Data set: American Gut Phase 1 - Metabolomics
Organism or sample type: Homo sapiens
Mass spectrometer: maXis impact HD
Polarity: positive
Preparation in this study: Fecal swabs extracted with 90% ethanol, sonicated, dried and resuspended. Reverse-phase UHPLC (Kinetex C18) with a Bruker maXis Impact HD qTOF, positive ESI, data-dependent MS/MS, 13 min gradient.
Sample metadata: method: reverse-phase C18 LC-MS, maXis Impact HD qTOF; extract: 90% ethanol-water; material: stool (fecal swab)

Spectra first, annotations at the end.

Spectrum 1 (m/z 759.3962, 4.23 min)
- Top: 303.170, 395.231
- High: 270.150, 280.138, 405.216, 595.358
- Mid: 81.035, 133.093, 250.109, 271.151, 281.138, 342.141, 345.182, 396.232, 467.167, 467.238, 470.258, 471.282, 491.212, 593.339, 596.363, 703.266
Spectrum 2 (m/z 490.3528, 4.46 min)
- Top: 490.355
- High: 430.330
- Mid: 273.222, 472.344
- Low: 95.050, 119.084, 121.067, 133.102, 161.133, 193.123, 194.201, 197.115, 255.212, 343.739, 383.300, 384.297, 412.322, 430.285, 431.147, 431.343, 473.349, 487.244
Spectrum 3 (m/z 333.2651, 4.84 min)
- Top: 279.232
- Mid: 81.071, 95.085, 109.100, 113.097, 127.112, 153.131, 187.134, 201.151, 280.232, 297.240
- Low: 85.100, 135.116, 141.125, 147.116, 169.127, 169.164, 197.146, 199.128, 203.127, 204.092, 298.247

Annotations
1 (759.3962): Formula only (level 4): C41H49F3N8O3, [M+H]+.
Peak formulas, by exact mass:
- 81.035 C2H6FO2+
- 281.138 C16H17N4O+
2 (490.3528): The ion is C29H48NO5+. Class: Steroids and steroid derivatives.
Peak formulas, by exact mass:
- 95.050 C6H7O+
- 119.084 C9H11+
- 255.212 C19H27+
- 273.222 C19H29O+
- 412.322 C27H42NO2+ (C2H6O3 lost)
- 430.330 C27H44NO3+ (C2H4O2 lost)
- 472.344 C29H46NO4+ (H2O lost)
- 473.349 C29H47NO4+•
- 490.355 C29H48NO5+ precursor
3 (333.2651): C18H37O5+; most likely C18H36O5 as [M+H]+. No structure assigned. Class: Fatty Acyls.
Structure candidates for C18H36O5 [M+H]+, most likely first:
- 10,11,12-trihydroxyoctadecanoic acid, CCCCCCC(O)C(O)C(O)CCCCCCCCC(=O)O, p=0.09
- 9,11,12-trihydroxyoctadecanoic acid, CCCCCCC(O)C(O)CC(O)CCCCCCCC(=O)O, p=0.04
- 9,10,12-trihydroxyoctadecanoic acid, CCCCCCC(O)CC(O)C(O)CCCCCCCC(=O)O, p=0.04
- Isophloionolic acid, O=C(O)CCCCCCCC(O)C(O)CCCCCCCCO, p=0.03
- not listed, p=0.80
Peak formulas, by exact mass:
- 81.071 C6H9+
- 95.085 C7H11+
- 109.100 C8H13+
- 127.112 C8H15O+
- 135.116 C10H15+ (C8H22O5 lost)
- 147.116 C11H15+ (C7H22O5 lost)
- 187.134 C10H19O3+ (C8H18O2 lost)
- 203.127 C10H19O4+ (C8H18O lost)
- 279.232 C18H31O2+ (3 H2O lost)
- 297.240 C18H33O3+ (2 H2O lost)
